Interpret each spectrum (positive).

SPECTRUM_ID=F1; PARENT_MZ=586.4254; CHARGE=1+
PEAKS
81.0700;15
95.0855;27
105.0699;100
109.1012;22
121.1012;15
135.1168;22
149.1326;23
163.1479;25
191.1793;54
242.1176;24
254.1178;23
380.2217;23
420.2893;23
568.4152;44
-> Precursor ion composition C39H56NO3+; no structure assigned. It comes off at 7.3 min.
Peak assignments: 81.0700 = C6H9+ | 95.0855 = C7H11+ | 105.0699 = C8H9+ | 109.1012 = C8H13+ | 163.1479 = C12H19+ | 191.1793 = C14H23+ | 242.1176 = C15H16NO2+ | 254.1178 = C16H16NO2+ | 380.2217 = C24H30NO3+ | 420.2893 = C28H38NO2+ | 568.4152 = C39H54NO2+ (H2O lost)

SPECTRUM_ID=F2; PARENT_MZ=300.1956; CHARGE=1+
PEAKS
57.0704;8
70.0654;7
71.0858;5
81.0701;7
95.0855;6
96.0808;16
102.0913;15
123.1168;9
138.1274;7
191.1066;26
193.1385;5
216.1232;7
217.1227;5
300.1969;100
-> Composition C19H26NO2+; not identified further. (p = 0.97). It comes off at 5.8 min.
Peak assignments: 57.0704 = C4H9+ | 70.0654 = C4H8N+ | 71.0858 = C5H11+ | 81.0701 = C6H9+ | 95.0855 = C7H11+ | 96.0808 = C6H10N+ | 102.0913 = C5H12NO+ | 138.1274 = C9H16N+ | 191.1066 = C12H15O2+ | 217.1227 = C14H17O2+ (C5H9N lost) | 300.1969 = precursor

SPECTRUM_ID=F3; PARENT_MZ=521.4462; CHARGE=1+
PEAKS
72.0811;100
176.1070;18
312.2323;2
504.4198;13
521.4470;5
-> Composition C35H57N2O+; not identified further. (p = 1.00). It comes off at 6.8 min.
Peak assignments: 72.0811 = C4H10N+ | 176.1070 = C11H14NO+ | 504.4198 = C35H54NO+ (NH3 lost) | 521.4470 = precursor

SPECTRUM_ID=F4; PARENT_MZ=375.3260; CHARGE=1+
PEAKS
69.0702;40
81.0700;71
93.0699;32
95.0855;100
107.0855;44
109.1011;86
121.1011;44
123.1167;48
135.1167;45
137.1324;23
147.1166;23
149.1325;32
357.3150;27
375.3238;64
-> Composition C25H43O2+; not identified further. (p = 1.00). It comes off at 6.9 min.
Peak assignments: 69.0702 = C5H9+ | 81.0700 = C6H9+ | 93.0699 = C7H9+ | 95.0855 = C7H11+ | 107.0855 = C8H11+ | 109.1011 = C8H13+ | 137.1324 = C10H17+ | 147.1166 = C11H15+ | 357.3150 = C25H41O+ (H2O lost) | 375.3238 = precursor

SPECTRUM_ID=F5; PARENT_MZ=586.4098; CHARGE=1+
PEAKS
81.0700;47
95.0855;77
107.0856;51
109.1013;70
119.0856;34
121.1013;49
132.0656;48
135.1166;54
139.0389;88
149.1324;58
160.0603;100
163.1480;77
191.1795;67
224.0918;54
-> Composition C35H56NO6+; not identified further. (p = 0.95). It comes off at 6.4 min.
Peak assignments: 81.0700 = C6H9+ | 95.0855 = C7H11+ | 107.0856 = C8H11+ | 109.1013 = C8H13+ | 119.0856 = C9H11+ | 132.0656 = C5H10NO3+ | 139.0389 = C7H7O3+ | 160.0603 = C6H10NO4+ | 163.1480 = C12H19+ | 191.1795 = C14H23+ | 224.0918 = C11H14NO4+

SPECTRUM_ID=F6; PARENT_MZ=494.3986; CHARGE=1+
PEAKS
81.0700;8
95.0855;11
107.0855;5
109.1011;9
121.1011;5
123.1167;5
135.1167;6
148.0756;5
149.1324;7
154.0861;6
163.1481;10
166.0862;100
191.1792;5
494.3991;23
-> Composition C33H52NO2+; not identified further. (p = 0.98). It comes off at 6.7 min.
Peak assignments: 81.0700 = C6H9+ | 95.0855 = C7H11+ | 107.0855 = C8H11+ | 109.1011 = C8H13+ | 148.0756 = C9H10NO+ | 154.0861 = C8H12NO2+ | 163.1481 = C12H19+ | 166.0862 = C9H12NO2+ | 191.1792 = C14H23+ | 494.3991 = precursor

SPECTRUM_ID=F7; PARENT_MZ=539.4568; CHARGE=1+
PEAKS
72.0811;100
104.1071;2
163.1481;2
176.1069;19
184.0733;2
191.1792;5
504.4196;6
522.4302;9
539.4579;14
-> Composition C35H59N2O2+; not identified further. Another ion of the same compound would help confirm this. (p = 0.93). It comes off at 6.8 min.
Peak assignments: 72.0811 = C4H10N+ | 176.1069 = C11H14NO+ | 191.1792 = C14H23+ | 504.4196 = C35H54NO+ (H2O + NH3 lost) | 522.4302 = C35H56NO2+ (NH3 lost) | 539.4579 = precursor

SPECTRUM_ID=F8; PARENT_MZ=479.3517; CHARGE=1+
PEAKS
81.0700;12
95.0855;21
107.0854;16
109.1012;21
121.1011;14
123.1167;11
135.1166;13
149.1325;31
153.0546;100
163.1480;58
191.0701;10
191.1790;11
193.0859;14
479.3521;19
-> Composition C32H47O3+; not identified further. Class: Prenol lipids. (p = 0.99). It comes off at 6.1 min.
Peak assignments: 81.0700 = C6H9+ | 95.0855 = C7H11+ | 107.0854 = C8H11+ | 109.1012 = C8H13+ | 153.0546 = C8H9O3+ | 163.1480 = C12H19+ | 191.0701 = C11H11O3+ | 191.1790 = C14H23+ | 193.0859 = C11H13O3+ | 479.3521 = precursor

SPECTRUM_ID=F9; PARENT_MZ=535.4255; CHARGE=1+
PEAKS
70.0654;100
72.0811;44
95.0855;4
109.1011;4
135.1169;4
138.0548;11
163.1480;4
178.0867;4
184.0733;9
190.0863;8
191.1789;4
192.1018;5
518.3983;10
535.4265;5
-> Composition C35H55N2O2+; not identified further. Another ion of the same compound would help confirm this. (p = 0.94). It comes off at 6.4 min.
Peak assignments: 70.0654 = C4H8N+ | 72.0811 = C4H10N+ | 95.0855 = C7H11+ | 138.0548 = C7H8NO2+ | 163.1480 = C12H19+ | 190.0863 = C11H12NO2+ | 191.1789 = C14H23+ | 192.1018 = C11H14NO2+ | 518.3983 = C35H52NO2+ (NH3 lost) | 535.4265 = precursor

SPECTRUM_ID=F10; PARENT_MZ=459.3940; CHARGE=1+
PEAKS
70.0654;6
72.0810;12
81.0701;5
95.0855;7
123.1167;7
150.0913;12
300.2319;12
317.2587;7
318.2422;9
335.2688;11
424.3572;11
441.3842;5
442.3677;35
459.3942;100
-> Ion C29H51N2O2+, likely [M+H]+ of C29H50N2O2; structure open. (p = 0.82). It comes off at 5.8 min.
Peak assignments: 70.0654 = C4H8N+ | 72.0810 = C4H10N+ | 81.0701 = C6H9+ | 95.0855 = C7H11+ | 150.0913 = C9H12NO+ | 300.2319 = C20H30NO+ | 317.2587 = C20H33N2O+ | 318.2422 = C20H32NO2+ | 335.2688 = C20H35N2O2+ | 424.3572 = C29H46NO+ (H2O + NH3 lost) | 441.3842 = C29H49N2O+ (H2O lost) | 442.3677 = C29H48NO2+ (NH3 lost) | 459.3942 = precursor

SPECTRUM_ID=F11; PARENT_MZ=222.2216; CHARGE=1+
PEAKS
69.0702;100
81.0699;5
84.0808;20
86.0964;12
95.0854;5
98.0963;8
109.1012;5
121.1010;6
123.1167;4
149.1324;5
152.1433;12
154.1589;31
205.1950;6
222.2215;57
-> Ion C15H28N+, likely [M+H]+ of C15H27N; structure open. Class: Organonitrogen compounds. (p = 0.95). It comes off at 6.0 min.
Peak assignments: 69.0702 = C5H9+ | 81.0699 = C6H9+ | 84.0808 = C5H10N+ | 86.0964 = C5H12N+ | 95.0854 = C7H11+ | 98.0963 = C6H12N+ | 109.1012 = C8H13+ | 152.1433 = C10H18N+ (C5H10 lost) | 154.1589 = C10H20N+ (C5H8 lost) | 205.1950 = C15H25+ (NH3 lost) | 222.2215 = precursor
Candidates for C15H27N [M+H]+, with the chance of each: 0.30 3-methyl-N,N-bis(3-methylbut-2-enyl)but-2-en-1-amine, CC(C)=CCN(CC=C(C)C)CC=C(C)C | 0.70 none of these

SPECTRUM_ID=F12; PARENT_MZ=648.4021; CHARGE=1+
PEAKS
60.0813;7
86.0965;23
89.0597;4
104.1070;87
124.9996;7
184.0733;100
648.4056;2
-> Level 3: PC O-28:8 | C36H58NO7P | [M+H]+. It comes off at 7.1 min.
Peak assignments: 60.0813 = C3H10N+ | 86.0965 = C5H12N+ | 104.1070 = C5H14NO+ | 124.9996 = C2H6O4P+ | 184.0733 = C5H15NO4P+ | 648.4056 = precursor

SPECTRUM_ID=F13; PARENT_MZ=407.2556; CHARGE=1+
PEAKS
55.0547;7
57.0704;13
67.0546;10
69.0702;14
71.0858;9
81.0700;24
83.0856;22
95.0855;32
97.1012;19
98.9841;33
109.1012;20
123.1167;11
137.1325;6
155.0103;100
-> Composition C20H40O6P+; not identified further. Class: Glycerophospholipids. (p = 0.96). It comes off at 6.4 min.
Peak assignments: 55.0547 = C4H7+ | 57.0704 = C4H9+ | 67.0546 = C5H7+ | 69.0702 = C5H9+ | 71.0858 = C5H11+ | 81.0700 = C6H9+ | 83.0856 = C6H11+ | 95.0855 = C7H11+ | 97.1012 = C7H13+ | 98.9841 = H4O4P+ | 109.1012 = C8H13+ | 137.1325 = C10H17+ | 155.0103 = C3H8O5P+

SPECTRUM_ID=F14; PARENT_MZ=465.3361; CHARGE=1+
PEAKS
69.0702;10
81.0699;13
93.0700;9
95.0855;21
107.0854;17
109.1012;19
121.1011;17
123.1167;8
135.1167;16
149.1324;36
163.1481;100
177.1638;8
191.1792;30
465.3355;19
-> Composition C31H45O3+; not identified further. Class: Prenol lipids. (p = 0.96). It comes off at 5.9 min.
Peak assignments: 69.0702 = C5H9+ | 81.0699 = C6H9+ | 93.0700 = C7H9+ | 95.0855 = C7H11+ | 107.0854 = C8H11+ | 109.1012 = C8H13+ | 163.1481 = C12H19+ | 177.1638 = C13H21+ | 191.1792 = C14H23+ | 465.3355 = precursor

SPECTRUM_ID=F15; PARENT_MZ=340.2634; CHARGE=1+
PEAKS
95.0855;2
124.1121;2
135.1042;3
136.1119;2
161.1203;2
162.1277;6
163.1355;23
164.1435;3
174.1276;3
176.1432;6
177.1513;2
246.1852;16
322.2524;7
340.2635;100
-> Ion C23H34NO+, likely [M+H]+ of C23H33NO; structure open. (p = 0.78). It comes off at 5.8 min.
Peak assignments: 95.0855 = C7H11+ | 124.1121 = C8H14N+ | 135.1042 = C9H13N+• | 136.1119 = C9H14N+ | 162.1277 = C11H16N+ | 163.1355 = C11H17N+• | 164.1435 = C11H18N+ | 174.1276 = C12H16N+ | 176.1432 = C12H18N+ | 246.1852 = C16H24NO+ (C7H10 lost) | 322.2524 = C23H32N+ (H2O lost) | 340.2635 = precursor

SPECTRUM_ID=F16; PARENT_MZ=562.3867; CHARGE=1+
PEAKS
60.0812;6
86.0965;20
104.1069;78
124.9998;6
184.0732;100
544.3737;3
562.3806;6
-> LPC 21:2, C29H56NO7P, [M+H]+; lysophosphatidylcholine by its class-specific fragments. It comes off at 6.9 min.
Peak assignments: 60.0812 = C3H10N+ | 86.0965 = C5H12N+ | 104.1069 = C5H14NO+ | 124.9998 = C2H6O4P+ | 184.0732 = C5H15NO4P+ | 562.3806 = precursor

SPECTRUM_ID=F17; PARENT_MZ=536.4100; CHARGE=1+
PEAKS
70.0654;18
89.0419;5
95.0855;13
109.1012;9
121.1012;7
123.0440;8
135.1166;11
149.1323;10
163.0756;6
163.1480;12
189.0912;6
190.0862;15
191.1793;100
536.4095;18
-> Composition C35H54NO3+; not identified further. (p = 0.98). It comes off at 6.2 min.
Peak assignments: 70.0654 = C4H8N+ | 95.0855 = C7H11+ | 109.1012 = C8H13+ | 123.0440 = C7H7O2+ | 163.0756 = C10H11O2+ | 163.1480 = C12H19+ | 189.0912 = C12H13O2+ | 190.0862 = C11H12NO2+ | 191.1793 = C14H23+ | 536.4095 = precursor

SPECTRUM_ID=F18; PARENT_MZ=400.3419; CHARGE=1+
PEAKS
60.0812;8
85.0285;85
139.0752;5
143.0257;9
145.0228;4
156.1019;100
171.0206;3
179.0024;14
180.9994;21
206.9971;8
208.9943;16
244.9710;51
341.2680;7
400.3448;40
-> Lipid: CAR 16:0 (C23H45NO4, [M+H]+). It comes off at 7.1 min.
Peak assignments: 60.0812 = C3H10N+ | 85.0285 = C4H5O2+ | 139.0752 = C8H11O2+ | 156.1019 = C8H14NO2+ | 341.2680 = C20H37O4+ (C3H9N lost) | 400.3448 = precursor

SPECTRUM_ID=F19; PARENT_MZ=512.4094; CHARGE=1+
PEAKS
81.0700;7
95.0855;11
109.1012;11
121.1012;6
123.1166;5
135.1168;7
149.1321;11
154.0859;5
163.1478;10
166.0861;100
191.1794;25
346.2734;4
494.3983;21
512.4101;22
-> Composition C33H54NO3+; not identified further. (p = 0.99). It comes off at 6.7 min.
Peak assignments: 81.0700 = C6H9+ | 95.0855 = C7H11+ | 109.1012 = C8H13+ | 154.0859 = C8H12NO2+ | 163.1478 = C12H19+ | 166.0861 = C9H12NO2+ | 191.1794 = C14H23+ | 346.2734 = C22H36NO2+ | 494.3983 = C33H52NO2+ (H2O lost) | 512.4101 = precursor

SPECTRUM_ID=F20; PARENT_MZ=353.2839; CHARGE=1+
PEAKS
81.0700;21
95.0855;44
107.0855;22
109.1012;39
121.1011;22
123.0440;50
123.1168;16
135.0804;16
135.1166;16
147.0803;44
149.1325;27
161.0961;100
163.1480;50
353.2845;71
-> Composition C25H37O+; not identified further. (p = 0.92). It comes off at 5.7 min.
Peak assignments: 81.0700 = C6H9+ | 95.0855 = C7H11+ | 107.0855 = C8H11+ | 109.1012 = C8H13+ | 135.0804 = C9H11O+ | 147.0803 = C10H11O+ | 161.0961 = C11H13O+ | 163.1480 = C12H19+ | 353.2845 = precursor

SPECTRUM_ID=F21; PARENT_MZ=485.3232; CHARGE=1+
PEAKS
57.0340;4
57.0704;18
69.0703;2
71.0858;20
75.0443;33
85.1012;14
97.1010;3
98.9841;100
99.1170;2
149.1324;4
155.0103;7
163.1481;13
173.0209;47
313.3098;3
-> Lipid LPG O-17:0 (C23H49O8P, [M+H]+); chains and positions are not fixed. (p = 0.94). It comes off at 5.8 min.
Peak assignments: 57.0340 = C3H5O+ | 57.0704 = C4H9+ | 71.0858 = C5H11+ | 75.0443 = C3H7O2+ | 85.1012 = C6H13+ | 98.9841 = H4O4P+ | 155.0103 = C3H8O5P+ | 163.1481 = C12H19+ | 173.0209 = C3H10O6P+

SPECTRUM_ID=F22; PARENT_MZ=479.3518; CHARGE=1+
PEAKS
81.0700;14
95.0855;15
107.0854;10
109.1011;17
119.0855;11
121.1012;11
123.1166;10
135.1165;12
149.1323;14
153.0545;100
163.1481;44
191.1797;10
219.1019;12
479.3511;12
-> Composition C32H47O3+; not identified further. Class: Prenol lipids. (p = 0.99). It comes off at 5.7 min.
Peak assignments: 81.0700 = C6H9+ | 95.0855 = C7H11+ | 107.0854 = C8H11+ | 109.1011 = C8H13+ | 119.0855 = C9H11+ | 153.0545 = C8H9O3+ | 163.1481 = C12H19+ | 191.1797 = C14H23+ | 219.1019 = C13H15O3+ | 479.3511 = precursor

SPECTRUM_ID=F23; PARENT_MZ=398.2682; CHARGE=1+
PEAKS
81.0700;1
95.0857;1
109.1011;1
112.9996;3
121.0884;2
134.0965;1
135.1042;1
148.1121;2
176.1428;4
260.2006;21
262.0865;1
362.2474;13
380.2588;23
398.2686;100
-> Composition C25H36NO3+; not identified further. (p = 1.00). It comes off at 5.7 min.
Peak assignments: 81.0700 = C6H9+ | 95.0857 = C7H11+ | 109.1011 = C8H13+ | 134.0965 = C9H12N+ | 148.1121 = C10H14N+ | 176.1428 = C12H18N+ | 260.2006 = C17H26NO+ | 362.2474 = C25H32NO+ (2 H2O lost) | 380.2588 = C25H34NO2+ (H2O lost) | 398.2686 = precursor

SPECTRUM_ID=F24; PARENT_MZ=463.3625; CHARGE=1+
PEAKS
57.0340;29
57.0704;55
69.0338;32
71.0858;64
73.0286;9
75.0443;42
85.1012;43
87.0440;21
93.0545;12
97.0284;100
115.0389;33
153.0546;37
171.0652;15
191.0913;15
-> Composition C25H51O7+; not identified further. (p = 0.95). It comes off at 7.2 min.
Peak assignments: 57.0340 = C3H5O+ | 57.0704 = C4H9+ | 69.0338 = C4H5O+ | 71.0858 = C5H11+ | 73.0286 = C3H5O2+ | 75.0443 = C3H7O2+ | 85.1012 = C6H13+ | 87.0440 = C4H7O2+ | 93.0545 = C3H9O3+ | 97.0284 = C5H5O2+ | 115.0389 = C5H7O3+ | 153.0546 = C8H9O3+ | 171.0652 = C8H11O4+ | 191.0913 = C8H15O5+

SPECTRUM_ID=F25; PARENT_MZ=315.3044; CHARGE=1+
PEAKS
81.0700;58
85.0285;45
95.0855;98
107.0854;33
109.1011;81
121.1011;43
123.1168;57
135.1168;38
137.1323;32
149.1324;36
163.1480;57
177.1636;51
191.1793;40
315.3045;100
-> Composition C23H39+; not identified further. (p = 0.99). It comes off at 5.8 min.
Peak assignments: 81.0700 = C6H9+ | 95.0855 = C7H11+ | 107.0854 = C8H11+ | 109.1011 = C8H13+ | 137.1323 = C10H17+ | 163.1480 = C12H19+ | 177.1636 = C13H21+ | 191.1793 = C14H23+ | 315.3045 = precursor

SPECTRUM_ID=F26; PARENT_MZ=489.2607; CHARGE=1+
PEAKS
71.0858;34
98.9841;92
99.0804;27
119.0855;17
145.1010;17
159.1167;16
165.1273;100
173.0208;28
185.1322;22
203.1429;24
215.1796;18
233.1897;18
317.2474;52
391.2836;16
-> Formula C24H41O8P ([M+H]+), rings plus double bonds: 5. No structure assigned. It comes off at 6.1 min.
Peak assignments: 71.0858 = C5H11+ | 98.9841 = H4O4P+ | 99.0804 = C6H11O+ | 119.0855 = C9H11+ | 145.1010 = C11H13+ | 159.1167 = C12H15+ | 165.1273 = C11H17O+ | 173.0208 = C3H10O6P+ | 185.1322 = C14H17+ | 203.1429 = C14H19O+ | 215.1796 = C16H23+ | 233.1897 = C16H25O+ | 317.2474 = C21H33O2+ | 391.2836 = C24H39O4+ (H3PO4 lost)

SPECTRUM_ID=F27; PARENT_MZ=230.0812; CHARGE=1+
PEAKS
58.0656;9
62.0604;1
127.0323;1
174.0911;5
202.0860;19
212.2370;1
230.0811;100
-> Tentative composition C13H12NO3+. (p = 0.72). It comes off at 6.4 min.
Peak assignments: 174.0911 = C11H12NO+ (C2O2 lost) | 202.0860 = C12H12NO2+ (CO lost) | 230.0811 = precursor

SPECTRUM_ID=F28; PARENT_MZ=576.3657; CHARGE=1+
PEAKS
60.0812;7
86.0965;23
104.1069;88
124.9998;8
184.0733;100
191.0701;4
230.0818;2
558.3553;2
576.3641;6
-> Composition C29H55NO8P+; not identified further. Class: Glycerophospholipids. (p = 1.00). It comes off at 6.6 min.
Peak assignments: 60.0812 = C3H10N+ | 86.0965 = C5H12N+ | 104.1069 = C5H14NO+ | 124.9998 = C2H6O4P+ | 184.0733 = C5H15NO4P+ | 191.0701 = C11H11O3+ | 576.3641 = precursor

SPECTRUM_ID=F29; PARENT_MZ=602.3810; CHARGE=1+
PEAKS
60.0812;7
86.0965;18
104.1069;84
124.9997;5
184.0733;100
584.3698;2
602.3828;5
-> Ion C31H57NO8P+, likely [M+H]+ of C31H56NO8P; structure open. Class: Glycerophospholipids. (p = 0.96). It comes off at 6.8 min.
Peak assignments: 60.0812 = C3H10N+ | 86.0965 = C5H12N+ | 104.1069 = C5H14NO+ | 124.9997 = C2H6O4P+ | 184.0733 = C5H15NO4P+ | 602.3828 = precursor

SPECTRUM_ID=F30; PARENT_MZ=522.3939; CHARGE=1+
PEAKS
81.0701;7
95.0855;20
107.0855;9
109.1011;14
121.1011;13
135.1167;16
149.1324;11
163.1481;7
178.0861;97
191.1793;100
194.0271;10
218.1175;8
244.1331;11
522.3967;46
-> Level 4: C34H52NO3+. It comes off at 5.9 min.
Peak assignments: 81.0701 = C6H9+ | 95.0855 = C7H11+ | 107.0855 = C8H11+ | 109.1011 = C8H13+ | 163.1481 = C12H19+ | 178.0861 = C10H12NO2+ | 191.1793 = C14H23+ | 218.1175 = C13H16NO2+ | 244.1331 = C15H18NO2+ | 522.3967 = precursor

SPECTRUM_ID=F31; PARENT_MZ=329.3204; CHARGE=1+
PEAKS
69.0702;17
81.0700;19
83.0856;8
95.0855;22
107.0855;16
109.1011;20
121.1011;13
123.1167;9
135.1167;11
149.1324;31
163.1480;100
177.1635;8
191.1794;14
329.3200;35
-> Composition C24H41+; not identified further. (p = 0.97). It comes off at 5.9 min.
Peak assignments: 69.0702 = C5H9+ | 81.0700 = C6H9+ | 83.0856 = C6H11+ | 95.0855 = C7H11+ | 107.0855 = C8H11+ | 109.1011 = C8H13+ | 163.1480 = C12H19+ | 177.1635 = C13H21+ | 191.1794 = C14H23+ | 329.3200 = precursor

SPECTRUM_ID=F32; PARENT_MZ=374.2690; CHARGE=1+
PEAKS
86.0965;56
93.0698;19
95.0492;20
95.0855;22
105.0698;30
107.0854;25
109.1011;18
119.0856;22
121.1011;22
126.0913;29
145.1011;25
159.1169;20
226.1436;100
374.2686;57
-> Ion C23H36NO3+, likely [M+H]+ of C23H35NO3; structure open. (p = 0.85). It comes off at 6.7 min.
Peak assignments: 86.0965 = C5H12N+ | 93.0698 = C7H9+ | 95.0492 = C6H7O+ | 95.0855 = C7H11+ | 105.0698 = C8H9+ | 107.0854 = C8H11+ | 109.1011 = C8H13+ | 119.0856 = C9H11+ | 126.0913 = C7H12NO+ | 145.1011 = C11H13+ | 159.1169 = C12H15+ | 226.1436 = C12H20NO3+ | 374.2686 = precursor

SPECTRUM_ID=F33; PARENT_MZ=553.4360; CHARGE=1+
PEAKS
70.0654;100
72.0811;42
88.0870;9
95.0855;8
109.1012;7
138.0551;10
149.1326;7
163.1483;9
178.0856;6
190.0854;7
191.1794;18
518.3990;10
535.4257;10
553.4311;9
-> Composition C35H57N2O3+; not identified further. (p = 0.97). It comes off at 6.4 min.
Peak assignments: 70.0654 = C4H8N+ | 72.0811 = C4H10N+ | 95.0855 = C7H11+ | 109.1012 = C8H13+ | 138.0551 = C7H8NO2+ | 163.1483 = C12H19+ | 178.0856 = C10H12NO2+ | 190.0854 = C11H12NO2+ | 191.1794 = C14H23+ | 518.3990 = C35H52NO2+ (H2O + NH3 lost) | 535.4257 = C35H55N2O2+ (H2O lost) | 553.4311 = precursor

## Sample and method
Source given for the study: environmental samples
Mass spectrometer: Q Exactive
Preparation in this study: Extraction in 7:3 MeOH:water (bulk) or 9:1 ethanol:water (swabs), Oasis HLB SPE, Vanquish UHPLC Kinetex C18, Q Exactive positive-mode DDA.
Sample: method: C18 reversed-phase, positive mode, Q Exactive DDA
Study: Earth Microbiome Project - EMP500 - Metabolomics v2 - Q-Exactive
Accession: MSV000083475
